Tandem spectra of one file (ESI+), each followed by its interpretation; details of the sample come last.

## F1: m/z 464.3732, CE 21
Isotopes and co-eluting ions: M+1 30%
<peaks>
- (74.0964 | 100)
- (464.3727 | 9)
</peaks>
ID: Best ion formula, uncertain: C28H50NO4+. tR 19.7 min.
Fragment ions: 74.0964 = C4H12N+; 464.3727 = C28H50NO4+ (precursor)

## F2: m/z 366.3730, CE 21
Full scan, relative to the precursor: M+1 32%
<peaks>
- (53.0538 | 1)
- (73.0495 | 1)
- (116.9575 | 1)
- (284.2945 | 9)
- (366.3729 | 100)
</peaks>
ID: Ion formula C24H48NO+; adduct and structure open. tR 19.6 min.
Fragment ions: 284.2945 = C18H38NO+; 366.3729 = C24H48NO+ (precursor)
Chance of each structure for C24H47NO [M+H]+: N-cyclohexyloctadecanamide, CCCCCCCCCCCCCCCCCC(=O)NC1CCCCC1 (0.14); other (0.86)

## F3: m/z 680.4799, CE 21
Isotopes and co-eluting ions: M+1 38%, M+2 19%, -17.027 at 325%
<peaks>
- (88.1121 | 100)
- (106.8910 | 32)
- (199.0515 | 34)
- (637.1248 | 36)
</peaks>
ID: Ion formula C42H67NO4P+; adduct and structure open. This ion alone may not settle the call. tR 19.0 min.
Fragment ions: 199.0515 = C9H12O3P+

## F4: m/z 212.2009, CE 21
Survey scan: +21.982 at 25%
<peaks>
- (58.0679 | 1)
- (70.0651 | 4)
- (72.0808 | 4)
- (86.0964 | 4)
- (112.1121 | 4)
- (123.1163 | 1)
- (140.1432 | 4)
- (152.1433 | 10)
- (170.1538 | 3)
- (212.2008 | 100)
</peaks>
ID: Ion formula C13H26NO+; adduct and structure open. tR 19.6 min.
Fragment ions: 70.0651 = C4H8N+; 72.0808 = C4H10N+; 86.0964 = C5H12N+; 112.1121 = C7H14N+; 123.1163 = C9H15+; 140.1432 = C9H18N+; 152.1433 = C10H18N+; 170.1538 = C10H20NO+; 212.2008 = C13H26NO+ (precursor)

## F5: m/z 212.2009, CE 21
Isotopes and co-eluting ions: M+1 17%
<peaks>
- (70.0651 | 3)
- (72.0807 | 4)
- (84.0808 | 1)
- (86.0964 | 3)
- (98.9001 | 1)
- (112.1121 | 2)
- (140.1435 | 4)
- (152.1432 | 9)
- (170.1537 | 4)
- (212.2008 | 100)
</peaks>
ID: Ion formula C13H26NO+; adduct and structure open. tR 19.2 min.
Fragment ions: 70.0651 = C4H8N+; 72.0807 = C4H10N+; 84.0808 = C5H10N+; 86.0964 = C5H12N+; 112.1121 = C7H14N+; 140.1435 = C9H18N+; 152.1432 = C10H18N+; 170.1537 = C10H20NO+; 212.2008 = C13H26NO+ (precursor)

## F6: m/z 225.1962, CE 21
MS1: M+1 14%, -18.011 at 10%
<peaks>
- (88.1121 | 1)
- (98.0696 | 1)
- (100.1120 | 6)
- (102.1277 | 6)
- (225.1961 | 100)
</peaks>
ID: Dicyclohexylurea, O=C(NC1CCCCC1)NC1CCCCC1; C13H24N2O, [M+H]+. No standard was run. Likely class: Organic carbonic acids and derivatives. tR 19.0 min.
Fragment ions: 88.1121 = C5H14N+; 100.1120 = C6H14N+ (piece *NC1CCCCC1); 102.1277 = C6H16N+; 225.1961 = C13H25N2O+ (precursor)
Chance of each structure for C13H24N2O [M+H]+: Dicyclohexylurea, O=C(NC1CCCCC1)NC1CCCCC1 (0.92); other (0.08)

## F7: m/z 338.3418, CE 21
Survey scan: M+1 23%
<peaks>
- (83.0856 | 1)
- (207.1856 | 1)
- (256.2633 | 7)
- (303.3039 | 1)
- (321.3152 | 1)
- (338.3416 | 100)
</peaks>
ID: Ion formula C22H44NO+; adduct and structure open. tR 19.1 min.
Fragment ions: 83.0856 = C6H11+; 256.2633 = C16H34NO+; 303.3039 = C22H39+; 321.3152 = C22H41O+; 338.3416 = C22H44NO+ (precursor)
Chance of each structure for C22H43NO [M+H]+: N-cyclohexylhexadecanamide, CCCCCCCCCCCCCCCC(=O)NC1CCCCC1 (0.14); other (0.86)

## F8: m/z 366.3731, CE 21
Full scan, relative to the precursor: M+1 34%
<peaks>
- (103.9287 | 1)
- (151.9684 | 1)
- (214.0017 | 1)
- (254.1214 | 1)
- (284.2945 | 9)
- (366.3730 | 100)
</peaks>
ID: Ion formula C24H48NO+; adduct and structure open. tR 19.1 min.
Fragment ions: 284.2945 = C18H38NO+; 366.3730 = C24H48NO+ (precursor)
Chance of each structure for C24H47NO [M+H]+: N-cyclohexyloctadecanamide, CCCCCCCCCCCCCCCCCC(=O)NC1CCCCC1 (0.10); N-(3-ethylcyclobutyl)octadecanamide, CCCCCCCCCCCCCCCCCC(=O)NC1CC(CC)C1 (0.03); other (0.87)

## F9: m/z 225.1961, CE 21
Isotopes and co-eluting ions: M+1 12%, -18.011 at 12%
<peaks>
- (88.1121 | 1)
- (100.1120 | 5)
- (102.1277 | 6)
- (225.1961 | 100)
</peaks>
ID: Dicyclohexylurea, O=C(NC1CCCCC1)NC1CCCCC1; C13H24N2O, [M+H]+. No standard was run. Likely class: Organic carbonic acids and derivatives. tR 19.6 min.
Fragment ions: 88.1121 = C5H14N+; 100.1120 = C6H14N+ (piece *NC1CCCCC1); 102.1277 = C6H16N+; 225.1961 = C13H25N2O+ (precursor)
Chance of each structure for C13H24N2O [M+H]+: Dicyclohexylurea, O=C(NC1CCCCC1)NC1CCCCC1 (0.92); other (0.08)

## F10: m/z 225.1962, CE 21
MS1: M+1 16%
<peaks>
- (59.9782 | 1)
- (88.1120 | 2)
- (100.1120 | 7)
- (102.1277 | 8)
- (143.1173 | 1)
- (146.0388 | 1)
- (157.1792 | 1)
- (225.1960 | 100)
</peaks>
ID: Dicyclohexylurea, O=C(NC1CCCCC1)NC1CCCCC1; C13H24N2O, [M+H]+. No standard was run. Likely class: Organic carbonic acids and derivatives. tR 19.4 min.
Fragment ions: 88.1120 = C5H14N+; 100.1120 = C6H14N+ (piece *NC1CCCCC1); 102.1277 = C6H16N+; 143.1173 = C7H15N2O+ (piece *NC(=O)NC1CCCCC1); 225.1960 = C13H25N2O+ (precursor)
Chance of each structure for C13H24N2O [M+H]+: Dicyclohexylurea, O=C(NC1CCCCC1)NC1CCCCC1 (0.92); other (0.08)

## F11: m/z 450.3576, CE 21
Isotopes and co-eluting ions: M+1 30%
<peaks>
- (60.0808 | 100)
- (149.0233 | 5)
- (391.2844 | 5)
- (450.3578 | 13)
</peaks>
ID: Ion formula C27H48NO4+; adduct and structure open. tR 19.6 min.
Fragment ions: 60.0808 = C3H10N+; 149.0233 = C8H5O3+; 391.2844 = C24H39O4+; 450.3578 = C27H48NO4+ (precursor)

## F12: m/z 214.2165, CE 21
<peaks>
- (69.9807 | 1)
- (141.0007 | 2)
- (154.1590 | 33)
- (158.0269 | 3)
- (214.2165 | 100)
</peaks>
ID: C13H28NO+; most likely C13H27NO as [M+H]+. No structure assigned. tR 19.2 min.
Fragment ions: 154.1590 = C10H20N+; 214.2165 = C13H28NO+ (precursor)

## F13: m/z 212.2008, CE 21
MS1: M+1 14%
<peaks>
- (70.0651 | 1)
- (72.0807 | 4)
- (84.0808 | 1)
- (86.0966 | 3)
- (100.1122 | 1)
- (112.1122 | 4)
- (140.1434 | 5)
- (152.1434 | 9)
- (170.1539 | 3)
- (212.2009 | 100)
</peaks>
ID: Ion formula C13H26NO+; adduct and structure open. tR 19.3 min.
Fragment ions: 70.0651 = C4H8N+; 72.0807 = C4H10N+; 84.0808 = C5H10N+; 86.0966 = C5H12N+; 100.1122 = C6H14N+; 112.1122 = C7H14N+; 140.1434 = C9H18N+; 152.1434 = C10H18N+; 170.1539 = C10H20NO+; 212.2009 = C13H26NO+ (precursor)

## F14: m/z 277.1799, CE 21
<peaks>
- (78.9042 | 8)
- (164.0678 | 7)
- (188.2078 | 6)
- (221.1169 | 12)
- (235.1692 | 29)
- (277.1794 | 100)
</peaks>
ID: Ion formula C17H25O3+; adduct and structure open. tR 19.7 min.
Fragment ions: 221.1169 = C13H17O3+; 235.1692 = C15H23O2+; 277.1794 = C17H25O3+ (precursor)

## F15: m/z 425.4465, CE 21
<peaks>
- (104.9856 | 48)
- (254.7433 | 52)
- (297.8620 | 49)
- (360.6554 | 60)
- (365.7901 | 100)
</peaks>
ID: Unassigned. tR 19.1 min.

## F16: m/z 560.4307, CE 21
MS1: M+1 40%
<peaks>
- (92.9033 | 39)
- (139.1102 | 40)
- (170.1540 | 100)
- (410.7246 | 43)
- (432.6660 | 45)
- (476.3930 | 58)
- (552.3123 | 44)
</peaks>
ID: No confident match or formula. tR 19.2 min.

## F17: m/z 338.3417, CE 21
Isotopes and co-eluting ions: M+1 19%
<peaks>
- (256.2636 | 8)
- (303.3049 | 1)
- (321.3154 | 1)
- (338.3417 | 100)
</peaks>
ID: Ion formula C22H44NO+; adduct and structure open. tR 19.7 min.
Fragment ions: 256.2636 = C16H34NO+; 303.3049 = C22H39+; 321.3154 = C22H41O+; 338.3417 = C22H44NO+ (precursor)

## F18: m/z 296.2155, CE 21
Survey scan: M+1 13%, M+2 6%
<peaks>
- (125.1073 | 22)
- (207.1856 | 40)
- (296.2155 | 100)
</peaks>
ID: Formula only (level 4): C16H29N3S, [M+H]+. tR 19.4 min.
Fragment ions: 125.1073 = C7H13N2+; 207.1856 = C13H23N2+; 296.2155 = C16H30N3S+ (precursor)

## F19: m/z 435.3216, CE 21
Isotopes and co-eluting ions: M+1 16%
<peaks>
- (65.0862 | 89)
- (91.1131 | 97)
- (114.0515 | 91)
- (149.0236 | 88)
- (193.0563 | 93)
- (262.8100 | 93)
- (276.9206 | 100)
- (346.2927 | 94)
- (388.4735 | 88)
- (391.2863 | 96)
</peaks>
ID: Unassigned. tR 19.4 min.

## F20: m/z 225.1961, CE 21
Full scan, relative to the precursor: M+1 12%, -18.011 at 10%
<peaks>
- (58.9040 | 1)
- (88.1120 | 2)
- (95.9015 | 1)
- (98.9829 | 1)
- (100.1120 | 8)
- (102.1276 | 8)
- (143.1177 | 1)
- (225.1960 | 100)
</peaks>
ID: Dicyclohexylurea, O=C(NC1CCCCC1)NC1CCCCC1; C13H24N2O, [M+H]+. No standard was run. Likely class: Organic carbonic acids and derivatives. tR 19.3 min.
Fragment ions: 88.1120 = C5H14N+; 100.1120 = C6H14N+ (piece *NC1CCCCC1); 102.1276 = C6H16N+; 143.1177 = C7H15N2O+ (piece *NC(=O)NC1CCCCC1); 225.1960 = C13H25N2O+ (precursor)
Chance of each structure for C13H24N2O [M+H]+: Dicyclohexylurea, O=C(NC1CCCCC1)NC1CCCCC1 (0.92); other (0.08)

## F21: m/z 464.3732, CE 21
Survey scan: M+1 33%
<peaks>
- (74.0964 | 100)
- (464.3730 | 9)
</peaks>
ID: Best ion formula, uncertain: C28H50NO4+. tR 19.4 min.
Fragment ions: 74.0964 = C4H12N+; 464.3730 = C28H50NO4+ (precursor)

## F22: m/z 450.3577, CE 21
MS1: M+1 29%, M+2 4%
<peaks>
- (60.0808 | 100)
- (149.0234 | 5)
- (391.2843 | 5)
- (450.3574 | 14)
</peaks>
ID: Ion formula C27H48NO4+; adduct and structure open. tR 19.0 min.
Fragment ions: 60.0808 = C3H10N+; 149.0234 = C8H5O3+; 391.2843 = C24H39O4+; 450.3574 = C27H48NO4+ (precursor)

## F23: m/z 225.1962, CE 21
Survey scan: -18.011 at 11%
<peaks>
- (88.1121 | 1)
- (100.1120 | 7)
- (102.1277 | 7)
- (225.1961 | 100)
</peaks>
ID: Dicyclohexylurea, O=C(NC1CCCCC1)NC1CCCCC1; C13H24N2O, [M+H]+. No standard was run. Likely class: Organic carbonic acids and derivatives. tR 19.1 min.
Fragment ions: 88.1121 = C5H14N+; 100.1120 = C6H14N+ (piece *NC1CCCCC1); 102.1277 = C6H16N+; 225.1961 = C13H25N2O+ (precursor)
Chance of each structure for C13H24N2O [M+H]+: Dicyclohexylurea, O=C(NC1CCCCC1)NC1CCCCC1 (0.92); other (0.08)

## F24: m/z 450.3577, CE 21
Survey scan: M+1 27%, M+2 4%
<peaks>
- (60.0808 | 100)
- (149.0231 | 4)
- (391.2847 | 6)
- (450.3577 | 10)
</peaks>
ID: Ion formula C27H48NO4+; adduct and structure open. tR 19.5 min.
Fragment ions: 60.0808 = C3H10N+; 149.0231 = C8H5O3+; 391.2847 = C24H39O4+; 450.3577 = C27H48NO4+ (precursor)

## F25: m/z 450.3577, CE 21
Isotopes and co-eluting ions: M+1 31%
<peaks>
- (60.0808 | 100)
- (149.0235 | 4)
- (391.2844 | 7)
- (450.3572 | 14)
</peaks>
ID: Ion formula C27H48NO4+; adduct and structure open. tR 19.3 min.
Fragment ions: 60.0808 = C3H10N+; 149.0235 = C8H5O3+; 391.2844 = C24H39O4+; 450.3572 = C27H48NO4+ (precursor)

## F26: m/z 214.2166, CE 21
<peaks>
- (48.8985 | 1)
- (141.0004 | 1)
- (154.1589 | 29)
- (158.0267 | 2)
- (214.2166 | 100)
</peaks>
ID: C13H28NO+; most likely C13H27NO as [M+H]+. No structure assigned. tR 19.3 min.
Fragment ions: 154.1589 = C10H20N+; 214.2166 = C13H28NO+ (precursor)

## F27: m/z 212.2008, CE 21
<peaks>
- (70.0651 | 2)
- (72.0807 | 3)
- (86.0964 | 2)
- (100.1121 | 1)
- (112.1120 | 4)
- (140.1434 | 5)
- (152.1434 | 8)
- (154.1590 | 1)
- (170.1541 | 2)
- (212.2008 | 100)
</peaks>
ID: Ion formula C13H26NO+; adduct and structure open. tR 19.0 min.
Fragment ions: 70.0651 = C4H8N+; 72.0807 = C4H10N+; 86.0964 = C5H12N+; 100.1121 = C6H14N+; 112.1120 = C7H14N+; 140.1434 = C9H18N+; 152.1434 = C10H18N+; 154.1590 = C10H20N+; 170.1541 = C10H20NO+; 212.2008 = C13H26NO+ (precursor)

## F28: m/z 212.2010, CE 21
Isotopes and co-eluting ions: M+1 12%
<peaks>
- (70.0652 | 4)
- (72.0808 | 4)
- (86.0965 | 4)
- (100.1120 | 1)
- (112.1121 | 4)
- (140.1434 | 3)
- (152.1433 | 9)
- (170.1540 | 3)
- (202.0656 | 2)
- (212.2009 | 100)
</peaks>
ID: Ion formula C13H26NO+; adduct and structure open. tR 19.5 min.
Fragment ions: 70.0652 = C4H8N+; 72.0808 = C4H10N+; 86.0965 = C5H12N+; 100.1120 = C6H14N+; 112.1121 = C7H14N+; 140.1434 = C9H18N+; 152.1433 = C10H18N+; 170.1540 = C10H20NO+; 212.2009 = C13H26NO+ (precursor)

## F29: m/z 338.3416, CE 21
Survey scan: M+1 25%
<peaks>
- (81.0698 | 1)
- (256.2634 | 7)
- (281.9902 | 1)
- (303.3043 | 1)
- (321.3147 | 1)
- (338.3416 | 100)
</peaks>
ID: Ion formula C22H44NO+; adduct and structure open. tR 19.2 min.
Fragment ions: 81.0698 = C6H9+; 256.2634 = C16H34NO+; 303.3043 = C22H39+; 321.3147 = C22H41O+; 338.3416 = C22H44NO+ (precursor)

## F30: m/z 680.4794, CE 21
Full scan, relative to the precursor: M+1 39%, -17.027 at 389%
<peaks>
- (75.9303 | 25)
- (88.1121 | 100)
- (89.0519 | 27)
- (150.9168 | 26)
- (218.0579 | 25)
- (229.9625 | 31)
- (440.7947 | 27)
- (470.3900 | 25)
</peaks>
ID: Ion formula C42H67NO4P+; adduct and structure open. This ion alone may not settle the call. tR 19.4 min.
Fragment ions: 218.0579 = C8H13NO4P+

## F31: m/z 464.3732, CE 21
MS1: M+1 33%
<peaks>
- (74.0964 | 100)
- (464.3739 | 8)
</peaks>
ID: Best ion formula, uncertain: C28H50NO4+. tR 19.2 min.
Fragment ions: 74.0964 = C4H12N+; 464.3739 = C28H50NO4+ (precursor)

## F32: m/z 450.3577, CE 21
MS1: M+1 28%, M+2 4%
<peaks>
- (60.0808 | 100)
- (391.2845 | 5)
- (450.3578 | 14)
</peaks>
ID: Ion formula C27H48NO4+; adduct and structure open. tR 19.2 min.
Fragment ions: 60.0808 = C3H10N+; 391.2845 = C24H39O4+; 450.3578 = C27H48NO4+ (precursor)

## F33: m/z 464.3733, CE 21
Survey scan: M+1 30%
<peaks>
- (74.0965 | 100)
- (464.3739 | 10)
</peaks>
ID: Best ion formula, uncertain: C28H50NO4+. tR 19.5 min.
Fragment ions: 74.0965 = C4H12N+; 464.3739 = C28H50NO4+ (precursor)

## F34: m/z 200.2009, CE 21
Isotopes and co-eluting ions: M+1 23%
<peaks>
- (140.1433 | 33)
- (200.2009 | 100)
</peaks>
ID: Ion formula C12H26NO+; adduct and structure open. tR 19.5 min.
Fragment ions: 140.1433 = C9H18N+; 200.2009 = C12H26NO+ (precursor)

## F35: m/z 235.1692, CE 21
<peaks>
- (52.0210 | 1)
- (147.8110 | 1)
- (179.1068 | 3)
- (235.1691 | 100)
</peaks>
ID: Ion formula C15H23O2+; adduct and structure open. tR 19.2 min.
Fragment ions: 179.1068 = C11H15O2+; 235.1691 = C15H23O2+ (precursor)

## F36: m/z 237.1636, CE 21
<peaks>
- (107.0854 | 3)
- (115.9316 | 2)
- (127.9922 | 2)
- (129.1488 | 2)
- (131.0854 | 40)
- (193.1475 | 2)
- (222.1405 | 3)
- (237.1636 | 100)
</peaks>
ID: Ion formula C18H21+; adduct and structure open. tR 19.4 min.
Fragment ions: 107.0854 = C8H11+; 131.0854 = C10H11+; 237.1636 = C18H21+ (precursor)

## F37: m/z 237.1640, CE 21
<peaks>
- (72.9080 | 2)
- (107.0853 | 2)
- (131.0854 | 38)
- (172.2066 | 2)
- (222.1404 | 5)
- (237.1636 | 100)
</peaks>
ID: Ion formula C18H21+; adduct and structure open. tR 19.2 min.
Fragment ions: 107.0853 = C8H11+; 131.0854 = C10H11+; 222.1404 = C17H18+•; 237.1636 = C18H21+ (precursor)

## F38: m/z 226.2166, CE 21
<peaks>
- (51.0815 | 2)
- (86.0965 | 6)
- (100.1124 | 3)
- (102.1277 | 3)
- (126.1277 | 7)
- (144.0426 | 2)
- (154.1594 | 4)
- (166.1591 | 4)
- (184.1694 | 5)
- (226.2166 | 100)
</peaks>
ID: Best ion formula, uncertain: C14H28NO+. tR 19.1 min.
Fragment ions: 86.0965 = C5H12N+; 100.1124 = C6H14N+; 102.1277 = C6H16N+; 126.1277 = C8H16N+; 154.1594 = C10H20N+; 166.1591 = C11H20N+; 184.1694 = C11H22NO+; 226.2166 = C14H28NO+ (precursor)

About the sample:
Source: Homo sapiens; human cytomegalovirus
Acquired on: Thermo Orbitrap Exploris 240
Study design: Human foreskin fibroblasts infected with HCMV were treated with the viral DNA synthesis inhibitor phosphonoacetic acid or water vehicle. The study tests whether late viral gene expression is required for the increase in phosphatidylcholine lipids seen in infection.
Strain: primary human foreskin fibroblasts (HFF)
Treatment: HCMV infection with vehicle (water)
Time: 72 hours post infection
Method: positive mode, reversed phase C18
Material: cultured primary fibroblast cells
Data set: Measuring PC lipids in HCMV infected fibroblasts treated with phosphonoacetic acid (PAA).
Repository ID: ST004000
